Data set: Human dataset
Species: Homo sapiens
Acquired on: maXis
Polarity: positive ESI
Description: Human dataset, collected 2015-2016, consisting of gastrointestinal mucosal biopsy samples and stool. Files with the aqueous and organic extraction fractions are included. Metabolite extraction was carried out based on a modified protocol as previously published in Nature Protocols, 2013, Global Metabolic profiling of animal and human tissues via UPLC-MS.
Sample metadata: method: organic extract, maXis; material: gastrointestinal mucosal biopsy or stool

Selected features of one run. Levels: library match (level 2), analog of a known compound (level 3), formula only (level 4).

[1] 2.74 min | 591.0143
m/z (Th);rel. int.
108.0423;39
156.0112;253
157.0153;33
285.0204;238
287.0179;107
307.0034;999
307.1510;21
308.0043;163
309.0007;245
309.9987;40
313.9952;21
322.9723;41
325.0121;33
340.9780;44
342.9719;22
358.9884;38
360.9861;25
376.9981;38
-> Ion formula C20H18Cl2N8NaO4S2+; adduct and structure open.

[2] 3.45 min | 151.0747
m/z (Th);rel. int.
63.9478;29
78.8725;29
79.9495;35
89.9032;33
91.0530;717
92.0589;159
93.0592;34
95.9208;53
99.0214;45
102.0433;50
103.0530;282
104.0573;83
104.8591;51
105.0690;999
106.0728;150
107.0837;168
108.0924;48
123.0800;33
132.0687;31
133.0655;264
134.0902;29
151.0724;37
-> Fragment formulas: 133.0655 C9H9O+, 105.0690 C8H9+, 103.0530 C8H7+, 91.0530 C7H7+. Ion C9H11O2+, likely [M+H]+ of C9H10O2; structure open.
Chance of each structure for C9H10O2 [M+H]+: 3,5-dimethylbenzoic acid, Cc1cc(C)cc(C(=O)O)c1 12%; 3,4-Dimethylbenzoic acid, Cc1ccc(C(=O)O)cc1C 5%; 2,4-dimethylbenzoic acid, Cc1ccc(C(=O)O)c(C)c1 4%; other 79%

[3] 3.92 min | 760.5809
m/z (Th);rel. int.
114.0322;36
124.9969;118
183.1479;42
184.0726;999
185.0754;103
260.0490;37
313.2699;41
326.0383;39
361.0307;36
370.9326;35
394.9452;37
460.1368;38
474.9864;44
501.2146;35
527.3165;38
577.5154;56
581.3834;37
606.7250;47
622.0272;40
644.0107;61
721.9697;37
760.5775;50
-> Lipid: PC 34:1 (C42H82NO8P, [M+H]+).

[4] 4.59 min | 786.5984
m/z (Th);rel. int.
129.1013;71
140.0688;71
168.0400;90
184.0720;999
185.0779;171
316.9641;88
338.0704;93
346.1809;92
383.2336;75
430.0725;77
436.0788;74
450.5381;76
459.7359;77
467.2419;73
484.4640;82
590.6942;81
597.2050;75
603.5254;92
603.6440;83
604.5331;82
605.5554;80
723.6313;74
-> Fragment formulas: 603.6440 C42H83O+, 140.0688 C7H10NO2+. Lipid: PC 36:2 (C44H84NO8P, [M+H]+).

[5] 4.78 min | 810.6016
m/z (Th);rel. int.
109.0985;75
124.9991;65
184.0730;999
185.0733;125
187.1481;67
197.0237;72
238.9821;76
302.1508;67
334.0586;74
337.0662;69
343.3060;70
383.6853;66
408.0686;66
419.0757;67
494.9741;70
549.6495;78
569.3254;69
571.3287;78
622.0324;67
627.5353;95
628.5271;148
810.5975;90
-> Fragment formulas: 628.5271 C40H70NO4+, 627.5353 C41H71O4+, 569.3254 C30H50O8P+. Fragments are those of a phosphatidylcholine. Mass fits PC 38:4, C46H84NO8P, as [M+H]+. Only the total of carbons and double bonds is known.

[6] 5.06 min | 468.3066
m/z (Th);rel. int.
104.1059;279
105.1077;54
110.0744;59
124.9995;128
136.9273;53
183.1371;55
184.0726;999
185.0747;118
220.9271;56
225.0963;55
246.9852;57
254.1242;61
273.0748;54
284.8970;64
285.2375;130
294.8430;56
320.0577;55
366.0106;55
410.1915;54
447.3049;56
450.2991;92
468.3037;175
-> Assigned ions: 450.2991 C22H45NO6P+, 124.9995 C2H6O4P+, 104.1059 C5H14NO+. [M+H]+ of LPC 14:0, C22H46NO7P (rule-based lipid annotation). The spectrum gives chain length, not branching or attachment site.

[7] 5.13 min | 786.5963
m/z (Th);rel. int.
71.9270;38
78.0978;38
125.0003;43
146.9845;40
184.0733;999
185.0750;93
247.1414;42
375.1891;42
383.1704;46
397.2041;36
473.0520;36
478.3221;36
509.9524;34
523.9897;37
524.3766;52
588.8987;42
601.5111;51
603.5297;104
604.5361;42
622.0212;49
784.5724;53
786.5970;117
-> Peaks explained: 604.5361 C35H75NO4P+, 125.0003 C2H6O4P+. Ion formula C44H85NO8P+; adduct and structure open. Class: Glycerophospholipids.

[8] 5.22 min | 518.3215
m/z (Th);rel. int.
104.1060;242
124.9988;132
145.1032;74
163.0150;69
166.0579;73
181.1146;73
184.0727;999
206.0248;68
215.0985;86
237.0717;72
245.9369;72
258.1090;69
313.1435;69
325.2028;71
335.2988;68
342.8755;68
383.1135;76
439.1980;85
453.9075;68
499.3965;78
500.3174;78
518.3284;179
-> Fragment formulas: 258.1090 C8H21NO6P+, 163.0150 C5H8O4P+, 124.9988 C2H6O4P+, 104.1060 C5H14NO+. LPC 18:3, C26H48NO7P, [M+H]+; lysophosphatidylcholine by its class-specific fragments.

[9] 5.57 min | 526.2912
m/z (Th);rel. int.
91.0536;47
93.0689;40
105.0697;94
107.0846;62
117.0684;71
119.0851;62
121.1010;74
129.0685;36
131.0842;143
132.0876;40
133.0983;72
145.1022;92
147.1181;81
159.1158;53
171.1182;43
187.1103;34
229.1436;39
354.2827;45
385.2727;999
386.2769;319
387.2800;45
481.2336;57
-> Fragments: 131.0842 C10H11+, 121.1010 C9H13+, 117.0684 C9H9+, 105.0697 C8H9+. [M+H]+ of LPE 22:6, C27H44NO7P (rule-based lipid annotation). The chain is known only by its carbons and double bonds.

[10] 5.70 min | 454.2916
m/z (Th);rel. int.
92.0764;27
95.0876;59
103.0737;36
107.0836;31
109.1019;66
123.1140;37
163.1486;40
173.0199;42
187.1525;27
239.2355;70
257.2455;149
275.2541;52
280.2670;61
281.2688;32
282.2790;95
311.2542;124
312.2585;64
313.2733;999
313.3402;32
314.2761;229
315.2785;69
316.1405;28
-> Fragment formulas: 313.2733 C19H37O3+, 282.2790 C18H36NO+, 257.2455 C16H33O2+. LPE 16:0, C21H44NO7P, [M+H]+; lysophosphatidylethanolamine by its class-specific fragments. The spectrum gives chain length, not branching or attachment site.

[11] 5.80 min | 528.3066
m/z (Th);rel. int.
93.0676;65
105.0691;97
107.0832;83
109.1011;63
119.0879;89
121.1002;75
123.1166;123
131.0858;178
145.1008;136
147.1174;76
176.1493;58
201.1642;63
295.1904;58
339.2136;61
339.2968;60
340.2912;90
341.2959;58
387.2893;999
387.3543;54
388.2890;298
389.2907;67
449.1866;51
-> Assigned ions: 387.2893 C25H39O3+, 131.0858 C10H11+. Lipid: LPE 22:5 (C27H46NO7P, [M+H]+). The chain is known only by its carbons and double bonds.

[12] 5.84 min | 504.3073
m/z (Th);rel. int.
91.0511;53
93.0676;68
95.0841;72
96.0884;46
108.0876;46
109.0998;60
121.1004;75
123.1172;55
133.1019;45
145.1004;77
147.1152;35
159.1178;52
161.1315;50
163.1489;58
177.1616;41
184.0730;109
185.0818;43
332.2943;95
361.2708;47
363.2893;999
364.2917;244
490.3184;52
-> Fragments: 363.2893 C23H39O3+, 332.2943 C22H38NO+. Ion formula C25H47NO7P+; adduct and structure open. Class: Glycerophospholipids.

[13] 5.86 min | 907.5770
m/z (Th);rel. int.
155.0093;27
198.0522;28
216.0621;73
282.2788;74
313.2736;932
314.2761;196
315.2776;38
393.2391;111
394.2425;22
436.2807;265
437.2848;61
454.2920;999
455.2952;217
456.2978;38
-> Fragment formulas: 282.2788 C18H36NO+, 216.0621 C5H15NO6P+. Ion formula C42H89N2O14P2+; adduct and structure open.

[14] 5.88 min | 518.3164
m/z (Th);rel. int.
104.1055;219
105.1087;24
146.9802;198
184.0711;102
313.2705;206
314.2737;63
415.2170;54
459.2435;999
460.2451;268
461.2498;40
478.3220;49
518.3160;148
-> Assigned ions: 459.2435 C21H41NaO7P+, 104.1055 C5H14NO+. Lipid LPC 16:0 (C24H50NO7P, [M+Na]+); chains and positions are not fixed.

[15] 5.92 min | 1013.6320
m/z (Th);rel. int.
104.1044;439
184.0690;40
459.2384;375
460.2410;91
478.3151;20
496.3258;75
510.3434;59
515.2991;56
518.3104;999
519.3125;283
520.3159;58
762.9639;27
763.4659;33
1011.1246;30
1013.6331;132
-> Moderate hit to Ser-CA, CC(CCC(=O)NC(CO)C(=O)O)C1CCC2C3C(O)CC4CC(O)CCC4(C)C3CC(O)C12C; C27H45NO7 as [2M+Na]+. The formula is firmer than the structure. The isomer Ser-aMCA (CC(CCC(=O)NC(CO)C(=O)O)C1CCC2C3C(O)C(O)C4CC(O)CCC4(C)C3CCC12C) fits about as well.

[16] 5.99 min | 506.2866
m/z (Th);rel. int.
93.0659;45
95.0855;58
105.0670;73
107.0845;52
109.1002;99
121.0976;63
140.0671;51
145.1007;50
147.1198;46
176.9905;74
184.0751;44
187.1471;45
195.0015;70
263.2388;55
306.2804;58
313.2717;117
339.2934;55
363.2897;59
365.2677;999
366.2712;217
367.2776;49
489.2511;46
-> Main product ions: 365.2677 C22H37O4+, 313.2717 C19H37O3+, 109.1002 C8H13+. Ion formula C24H45NO8P+; adduct and structure open.

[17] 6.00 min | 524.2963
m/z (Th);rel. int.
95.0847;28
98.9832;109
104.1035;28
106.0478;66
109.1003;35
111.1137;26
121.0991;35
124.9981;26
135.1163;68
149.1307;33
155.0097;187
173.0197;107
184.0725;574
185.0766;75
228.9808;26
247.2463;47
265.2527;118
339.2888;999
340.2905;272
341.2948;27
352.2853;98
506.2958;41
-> Peaks explained: 339.2888 C21H39O3+, 155.0097 C3H8O5P+. Lipid LPS 18:1 (C24H46NO9P, [M+H]+); chains and positions are not fixed.

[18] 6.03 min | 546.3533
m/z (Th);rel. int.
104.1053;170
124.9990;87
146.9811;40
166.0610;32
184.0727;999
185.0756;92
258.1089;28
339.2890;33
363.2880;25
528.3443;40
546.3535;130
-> Fragment formulas: 528.3443 C28H51NO6P+, 124.9990 C2H6O4P+. Ion C28H53NO7P+, likely [M+H]+ of C28H52NO7P; structure open.

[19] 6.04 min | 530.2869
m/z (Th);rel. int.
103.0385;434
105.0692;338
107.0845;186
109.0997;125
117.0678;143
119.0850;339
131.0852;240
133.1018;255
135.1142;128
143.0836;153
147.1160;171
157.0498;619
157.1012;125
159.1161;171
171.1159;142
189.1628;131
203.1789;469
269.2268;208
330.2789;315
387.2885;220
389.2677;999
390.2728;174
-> Fragment formulas: 389.2677 C24H37O4+, 157.0498 C7H9O4+. Ion C26H45NO8P+, likely [M+H]+ of C26H44NO8P; structure open.
Chance of each structure for C26H44NO8P [M+H]+: CCCCCC=CCC=CCC=CCC=CCCCC(=O)OCC(COP(=O)(O)OCCN)OC=O (in silico) 7%; CCCCCC=CCC=CCC=CCC=CCCCC(=O)OC(COC=O)COP(=O)(O)OCCN (in silico) 6%; other 87%

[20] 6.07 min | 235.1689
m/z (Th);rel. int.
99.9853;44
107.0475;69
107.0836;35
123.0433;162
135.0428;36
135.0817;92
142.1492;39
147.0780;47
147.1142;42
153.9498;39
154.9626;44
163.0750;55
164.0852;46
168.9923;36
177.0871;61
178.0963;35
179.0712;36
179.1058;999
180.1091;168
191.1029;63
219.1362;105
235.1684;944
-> Fragments: 179.1058 C11H15O2+, 123.0433 C7H7O2+. Ion C15H23O2+, likely [M+H]+ of C15H22O2; structure open.

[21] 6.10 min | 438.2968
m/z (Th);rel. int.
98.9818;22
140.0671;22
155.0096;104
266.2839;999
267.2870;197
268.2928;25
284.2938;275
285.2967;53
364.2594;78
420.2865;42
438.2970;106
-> Losses: C3H6O2 (methyl acetate or propionic acid) to 364.2594. Level 3: C21H44NO6P | [M+H]+ | LPE O-16:1 or isomer. Double-bond position and branching are not determined.

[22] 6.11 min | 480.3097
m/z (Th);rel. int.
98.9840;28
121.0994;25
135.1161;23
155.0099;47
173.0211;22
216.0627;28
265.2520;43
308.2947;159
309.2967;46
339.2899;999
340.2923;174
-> Fragments are those of a lysophosphatidylethanolamine. Mass fits LPE 18:1, C23H46NO7P, as [M+H]+. The chain is known only by its carbons and double bonds.

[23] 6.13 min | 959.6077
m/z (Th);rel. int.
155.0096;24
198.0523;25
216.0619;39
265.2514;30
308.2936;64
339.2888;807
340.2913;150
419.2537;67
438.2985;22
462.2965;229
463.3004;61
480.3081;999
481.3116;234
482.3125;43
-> Ion formula C46H93N2O14P2+; adduct and structure open. Class: Glycerophospholipids.

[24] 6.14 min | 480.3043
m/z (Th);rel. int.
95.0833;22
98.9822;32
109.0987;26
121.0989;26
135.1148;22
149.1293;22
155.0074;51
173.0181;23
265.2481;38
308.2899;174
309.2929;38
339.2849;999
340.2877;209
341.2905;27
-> lysophosphatidylethanolamine; LPE 18:1; C23H46NO7P; [M+H]+. Double-bond position and branching are not determined.

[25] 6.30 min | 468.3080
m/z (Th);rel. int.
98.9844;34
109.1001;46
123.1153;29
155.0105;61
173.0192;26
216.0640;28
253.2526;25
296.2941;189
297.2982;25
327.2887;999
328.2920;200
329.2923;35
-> Main product ions: 327.2887 C20H39O3+, 296.2941 C19H38NO+, 155.0105 C3H8O5P+, 109.1001 C8H13+. Lipid: LPE 17:0 (C22H46NO7P, [M+H]+). Branching and the place of the chain on the backbone are not determined.
